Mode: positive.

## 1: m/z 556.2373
131.0490/24%(C9H7O+) 137.0591/37%(C8H9O2+) 163.0747/89%(C10H11O2+) 167.0701/32%(C9H11O3+) 175.0747/38%(C11H11O2+) 181.0858/33%(C10H13O3+) 189.0909/32%(C12H13O2+) 193.0854/58%(C11H13O3+) 249.1114/100%(C14H17O4+) 347.1489/23%(C19H23O6+)
Result: Likely formula C26H34O12 ([M+NH4]+, ion C26H38NO12+). Eluted at 452 s.

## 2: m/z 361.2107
60.0813/2% 83.0607/24%(C4H7N2+) 129.0655/100%(C5H9N2O2+) 163.0750/4%(C10H11O2+) 167.0701/2% 249.1124/4%(C14H17O4+) 361.2087/10%(C20H29N2O4+ precursor)
Result: Ion formula C20H29N2O4+; adduct and structure open. Eluted at 454 s.

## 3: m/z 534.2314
137.0593/100%(C8H9O2+) 138.0626/6% 147.0437/6%(C9H7O2+) 149.0593/9%(C9H9O2+) 161.0593/6%(C10H9O2+) 167.0697/8%(C9H11O3+) 271.0954/49%(C16H15O4+) 285.1113/11%(C17H17O4+) 297.1112/20%(C18H17O4+) 315.1202/6%(C18H19O5+)
Result: Likely formula C27H32O10 ([M+NH4]+, ion C27H36NO10+). Class: Dibenzylbutane lignans. Eluted at 455 s.
Ranked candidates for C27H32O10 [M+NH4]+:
COc1cc(C(O)C(CO)Oc2ccc(C(O)C(CO)c3ccc(O)c(OC)c3)cc2OC)ccc1O 0.44
COc1cc(C(O)C(CO)Oc2ccc(C(O)C(CO)Oc3ccccc3OC)cc2OC)ccc1O 0.06
none of these 0.50

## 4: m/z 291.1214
123.0437/50%(C7H7O2+) 139.0385/100%(C7H7O3+) 147.0437/22%(C9H7O2+) 165.0545/16%(C9H9O3+) 199.1108/28%(C14H15O+) 203.0700/13%(C12H11O3+) 207.0645/18%(C11H11O4+) 227.1066/15%(C15H15O2+) 245.1164/50%(C15H17O3+) 291.1218/61%(C16H19O5+ precursor)
Result: Formula only (level 4): ion C16H19O5+; adduct uncertain. Eluted at 458 s.

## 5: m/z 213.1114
83.0860/5%(C6H11+) 84.9601/14% 89.0602/5%(C4H9O2+) 95.0858/5%(C7H11+) 107.0493/35%(C7H7O+) 135.0804/16%(C9H11O+) 163.0749/35%(C10H11O2+) 167.0698/100%(C9H11O3+) 195.1016/20%(C11H15O3+) 213.1104/13%(C11H17O4+ precursor)
Result: Likely formula C11H16O4 ([M+H]+, ion C11H17O4+). Class: Phenols. Eluted at 458 s.
Ranked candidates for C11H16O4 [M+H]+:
4-(3-hydroxypropyl)-2,6-dimethoxyphenol, COc1cc(CCCO)cc(OC)c1O 0.38
none of these 0.62

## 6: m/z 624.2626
109.0648/9%(C7H9O+) 133.0277/6%(C8H5O2+) 137.0593/42%(C8H9O2+) 165.0541/40%(C9H9O3+) 167.0697/8%(C9H11O3+) 177.0543/5%(C10H9O3+) 197.0801/100%(C10H13O4+) 198.0842/6% 319.1165/4%(C17H19O6+) 331.1161/15%(C18H19O6+)
Result: Likely formula C30H38O13 ([M+NH4]+, ion C30H42NO13+). Class: Dibenzylbutane lignans. Eluted at 461 s.

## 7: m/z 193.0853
59.0498/6%(C3H7O+) 105.0699/39%(C8H9+) 115.0540/7%(C9H7+) 119.0491/5%(C8H7O+) 133.0644/72%(C9H9O+) 134.0679/4% 161.0592/100%(C10H9O2+) 162.0627/6% 164.9841/3% 193.0857/11%(C11H13O3+ precursor)
Result: Ion formula C11H13O3+; adduct and structure open. Class: Phenols. Eluted at 463 s.

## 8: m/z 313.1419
91.0545/100%(C7H7+) 92.0579/5% 135.0438/5%(C8H7O2+) 149.0229/44%(C8H5O3+) 150.0265/3% 151.0385/8%(C8H7O3+) 225.0905/17%(C15H13O2+) 251.1062/6%(C17H15O2+)
Result: Ion formula C19H21O4+; adduct and structure open. Class: Benzene and substituted derivatives. Eluted at 466 s.

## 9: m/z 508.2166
211.0749/22%(C14H11O2+) 225.0907/11%(C15H13O2+) 237.0901/53%(C16H13O2+) 241.0864/9%(C15H13O3+) 249.0897/9%(C17H13O2+) 265.1215/18%(C18H17O2+) 275.1061/26%(C19H15O2+) 293.1172/35% 311.1263/100%(C19H19O4+) 312.1292/10%
Result: Likely formula C25H30O10 ([M+NH4]+, ion C25H34NO10+). Class: Diarylheptanoids. Eluted at 468 s.

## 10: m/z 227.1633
109.1011/100%(C8H13+) 123.0801/38%(C8H11O+) 125.0958/29%(C8H13O+) 127.1115/20%(C8H15O+) 149.1319/19%(C11H17+) 151.1112/56%(C10H15O+) 163.9396/24% 167.0697/54% 173.1318/19%(C13H17+) 209.1528/34%(C13H21O2+)
Result: Likely formula C13H22O3 ([M+H]+, ion C13H23O3+). Eluted at 469 s.

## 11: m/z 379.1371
121.0648/6%(C8H9O+) 167.0698/17%(C9H11O3+) 179.0697/17%(C10H11O3+) 181.0489/92%(C9H9O4+) 181.0849/10%(C10H13O3+) 207.0646/100%(C11H11O4+) 208.0695/11% 241.0858/12%(C15H13O3+) 301.1063/9%(C17H17O5+) 333.1314/11%(C18H21O6+)
Result: Likely formula C19H22O8 ([M+H]+, ion C19H23O8+). Eluted at 470 s.
Ranked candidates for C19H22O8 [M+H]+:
COc1cc(C(=O)C(CO)c2cc(OC)c(O)c(OC)c2)cc(OC)c1O 0.19
COc1cc(C(=O)C(CO)Oc2c(OC)cccc2OC)cc(OC)c1O 0.07
none of these 0.74

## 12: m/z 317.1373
107.0491/100%(C7H7O+) 133.0648/18%(C9H9O+) 137.0591/27%(C8H9O2+) 149.0598/17%(C9H9O2+) 151.0746/22%(C9H11O2+) 161.0962/5% 175.0743/22% 187.1112/15% 253.0854/7% 271.0965/13%
Result: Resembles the [M+H]+ spectrum of 3-(4-hydroxy-3-methoxyphenyl)propyl 3-(4-hydroxyphenyl)propanoate (COc1cc(CCCOC(=O)CCc2ccc(O)cc2)ccc1O, m/z 331.1540); the precursor differs by -CH2. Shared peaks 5, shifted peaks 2. Likely C18H20O5, observed as [M+H]+. Treat the relationship as a lead only. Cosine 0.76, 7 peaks. Eluted at 472 s.

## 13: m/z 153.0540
59.0496/12% 65.0389/15%(C5H5+) 73.0652/59% 89.0600/31% 93.0336/21%(C6H5O+) 107.0857/12% 111.0439/100%(C6H7O2+) 125.0594/77%(C7H9O2+) 135.1009/19% 153.0541/36%(C8H9O3+ precursor)
Result: Ion formula C8H9O3+; adduct and structure open. Eluted at 473 s.

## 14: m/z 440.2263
131.0493/4% 151.0756/4% 161.0592/10%(C10H9O2+) 163.0747/25%(C10H11O2+) 167.0698/100%(C9H11O3+) 168.0735/4% 193.0850/29%(C11H13O3+) 249.1119/16%(C14H17O4+) 250.1153/21% 313.1068/5%
Result: Likely formula C22H30O8 ([M+NH4]+, ion C22H34NO8+). Eluted at 474 s.
Ranked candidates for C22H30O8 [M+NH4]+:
5,5'-Dimethoxysecoisolariciresinol, COc1cc(CC(CO)C(CO)Cc2cc(OC)c(O)c(OC)c2)cc(OC)c1O 0.34
COc1cc(CC(O)C(O)CC(O)CCc2cc(OC)c(O)c(OC)c2)ccc1O 0.05
none of these 0.61

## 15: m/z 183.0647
77.0390/11%(C6H5+) 95.0493/100%(C6H7O+) 98.9842/7% 113.9635/64% 123.0438/71%(C7H7O2+) 131.9738/7% 140.0462/26%(C7H8O3+•) 141.9581/15% 155.0696/39%(C8H11O3+) 183.0644/8%(C9H11O4+ precursor)
Result: Likely formula C9H10O4 ([M+H]+, ion C9H11O4+). Class: Phenols. Eluted at 475 s.
Ranked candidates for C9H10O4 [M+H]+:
Syringaldehyde, COc1cc(C=O)cc(OC)c1O 0.38
none of these 0.62

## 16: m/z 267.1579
98.9844/46% 99.0443/16%(C5H7O2+) 121.1010/14%(C9H13+) 191.1067/16%(C12H15O2+) 207.1374/9%(C13H19O2+) 209.1166/100%(C12H17O3+) 231.1372/10%(C15H19O2+) 249.1112/85% 249.1487/23%(C15H21O3+) 267.1568/38%(C15H23O4+ precursor)
Result: Ion formula C15H23O4+; adduct and structure open. Eluted at 476 s.

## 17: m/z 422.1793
137.0593/36%(C8H9O2+) 151.0751/2% 167.0696/20%(C9H11O3+) 179.0697/9%(C10H11O3+) 191.0698/3% 286.1187/100%(C17H18O4+•) 287.1213/12% 300.0965/2% 315.1208/12%(C18H19O5+) 339.1208/8%(C20H19O5+)
Result: Likely formula C21H24O8 ([M+NH4]+, ion C21H28NO8+). Eluted at 477 s.

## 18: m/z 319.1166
99.0443/16%(C5H7O2+) 137.0600/4%(C8H9O2+) 149.0592/28%(C9H9O2+) 151.0386/66%(C8H7O3+) 157.0488/6%(C7H9O4+) 177.0539/100%(C10H9O3+) 241.0856/10%(C15H13O3+) 269.0806/4%(C16H13O4+) 273.1124/6%(C16H17O4+) 301.1044/4%
Result: Likely formula C17H18O6 ([M+H]+, ion C17H19O6+). Eluted at 478 s.
Ranked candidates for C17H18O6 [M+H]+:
COc1cc(C(=O)C(CO)c2ccc(O)c(OC)c2)ccc1O 0.41
Erone, COc1cc(C(=O)C(CO)Oc2ccccc2OC)ccc1O 0.18
COc1ccc(C(=O)C(O)Cc2ccc(O)c(OC)c2)c(O)c1 0.07
COc1ccc(O)c(C(=O)C(CO)c2ccc(OC)c(O)c2)c1 0.04
none of these 0.30

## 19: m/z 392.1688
121.0643/20%(C8H9O+) 137.0593/99%(C8H9O2+) 149.0229/100%(C8H5O3+) 191.0696/27%(C11H11O3+) 256.1084/83%(C16H16O3+•) 270.0876/16%(C16H14O4+•) 277.0850/30%(C18H13O3+) 278.0915/15%(C18H14O3+•) 285.1111/49%(C17H17O4+) 309.1103/86%(C19H17O4+)
Result: Likely formula C20H22O7 ([M+NH4]+, ion C20H26NO7+). Eluted at 479 s.

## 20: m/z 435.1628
107.0489/8%(C7H7O+) 147.0433/10%(C9H7O2+) 153.0179/13%(C7H5O4+) 167.0697/63%(C9H11O3+) 181.0490/80%(C9H9O4+) 187.0744/8%(C12H11O2+) 233.0801/43%(C13H13O4+) 273.0748/100%(C15H13O5+) 274.0786/12% 417.1508/7%
Result: Likely formula C22H26O9 ([M+H]+, ion C22H27O9+). Class: Furanoid lignans. Eluted at 481 s.
Ranked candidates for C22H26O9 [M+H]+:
Ciwujiatone, COc1cc(C(=O)C2COC(c3cc(OC)c(O)c(OC)c3)C2CO)cc(OC)c1O 0.43
none of these 0.57

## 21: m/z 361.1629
121.0646/22%(C8H9O+) 161.0594/24%(C10H9O2+) 163.0749/37%(C10H11O2+) 167.0698/83%(C9H11O3+) 181.0856/100%(C10H13O3+) 189.0904/77%(C12H13O2+) 225.0909/26%(C15H13O2+) 253.0852/25% 257.1179/32%(C16H17O3+) 285.1116/38%(C17H17O4+)
Result: Ion formula C20H25O6+; adduct and structure open. Eluted at 483 s.

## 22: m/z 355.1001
69.0704/5%(C5H9+) 71.0496/7%(C4H7O+) 73.0473/4% 113.0596/20%(C6H9O2+) 131.0699/8%(C6H11O3+) 137.0229/8%(C7H5O3+) 179.0330/4%(C9H7O4+) 189.0176/26% 207.0280/100%(C10H7O5+) 208.0315/8%
Result: Likely formula C16H18O9 ([M+H]+, ion C16H19O9+). Eluted at 483 s.

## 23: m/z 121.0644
56.9655/41% 59.0497/11% 70.0130/45% 79.0182/100%(C5H3O+) 88.0234/56% 91.0543/7%(C7H7+) 93.0700/45%(C7H9+) 95.0493/7%(C6H7O+) 103.0542/10%(C8H7+) 121.0647/46%(C8H9O+ precursor)
Result: Ion formula C8H9O+; adduct and structure open. Eluted at 483 s.

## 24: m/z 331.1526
91.0545/42%(C7H7+) 98.9843/29% 137.0592/55%(C8H9O2+) 149.0593/25%(C9H9O2+) 151.0749/100%(C9H11O2+) 163.0750/27%(C10H11O2+) 189.0901/37%(C12H13O2+) 227.1059/51%(C15H15O2+) 255.1008/50%(C16H15O3+) 285.1110/26%(C17H17O4+)
Result: Likely formula C19H22O5 ([M+H]+, ion C19H23O5+). Eluted at 485 s.

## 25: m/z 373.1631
71.0497/5%(C4H7O+) 73.0472/9% 113.0596/24%(C6H9O2+) 131.0698/10%(C6H11O3+) 167.0698/5%(C9H11O3+) 189.0178/11% 207.0280/100%(C10H7O5+) 208.0313/17% 285.0099/4% 286.0096/4%
Result: Ion formula C21H25O6+; adduct and structure open. Eluted at 486 s.

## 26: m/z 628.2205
145.0276/11%(C9H5O2+) 149.0597/7%(C9H9O2+) 167.0699/6%(C9H11O3+) 177.0539/100%(C10H9O3+) 178.0585/5% 181.0489/16%(C9H9O4+) 181.0860/5%(C10H13O3+) 191.0692/8%(C11H11O3+) 205.0484/3% 209.0812/3%
Result: Likely formula C28H34O15 ([M+NH4]+, ion C28H38NO15+). Eluted at 489 s.

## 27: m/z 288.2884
69.0705/3%(C5H9+) 70.0655/2%(C4H8N+) 88.0760/6%(C4H10NO+) 106.0862/20%(C4H12NO2+) 111.1167/2%(C8H15+) 119.0853/6% 149.0229/2% 205.0851/2% 279.1584/2% 288.2885/100%(C17H38NO2+ precursor)
Result: Ion formula C17H38NO2+; adduct and structure open. Eluted at 491 s.

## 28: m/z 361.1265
107.0492/31%(C7H7O+) 137.0596/25%(C8H9O2+) 167.0696/100%(C9H11O3+) 179.0695/44%(C10H11O3+) 189.0910/27%(C12H13O2+) 191.0697/31%(C11H11O3+) 251.0703/27%(C16H11O3+) 255.1004/36%(C16H15O3+) 283.0950/70%(C17H15O4+) 343.1161/24%(C19H19O6+)
Result: Likely formula C19H20O7 ([M+H]+, ion C19H21O7+). Eluted at 491 s.

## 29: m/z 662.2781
93.0337/16%(C6H5O+) 121.0647/27%(C8H9O+) 149.0592/58%(C9H9O2+) 153.0905/23%(C9H13O2+) 167.0695/41%(C9H11O3+) 177.0541/56%(C10H9O3+) 181.0492/68%(C9H9O4+) 181.0852/47%(C10H13O3+) 191.0697/100%(C11H11O3+) 209.0802/69%(C11H13O4+)
Result: Likely formula C33H40O13 ([M+NH4]+, ion C33H44NO13+). Eluted at 492 s.

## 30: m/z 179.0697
55.0186/7%(C3H3O+) 89.0600/10% 105.0699/10%(C8H9+) 119.0490/20%(C8H7O+) 133.0644/17%(C9H9O+) 147.0436/100%(C9H7O2+ coumaroyl acylium) 148.0470/6% 150.0262/9% 161.0592/60%(C10H9O2+) 179.0697/67%(C10H11O3+ precursor)
Result: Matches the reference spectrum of Coniferyl aldehyde. Formula C10H10O3, ion [M+H]+, structure COc1cc(C=CC=O)ccc1O. (Benzenoids > Phenols). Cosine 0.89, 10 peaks. May be an in-source fragment of scan 28. Eluted at 492 s.

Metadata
The study covers: Bacteria, Fungi
MS platform: Q Exactive Plus
Preparation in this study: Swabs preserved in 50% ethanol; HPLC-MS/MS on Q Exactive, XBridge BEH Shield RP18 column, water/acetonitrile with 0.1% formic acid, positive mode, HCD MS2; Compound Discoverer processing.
Material: building material coupon swab
Setting: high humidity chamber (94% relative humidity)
Title: Microbial and metabolic succession on common building materials under high humidity conditions
Repository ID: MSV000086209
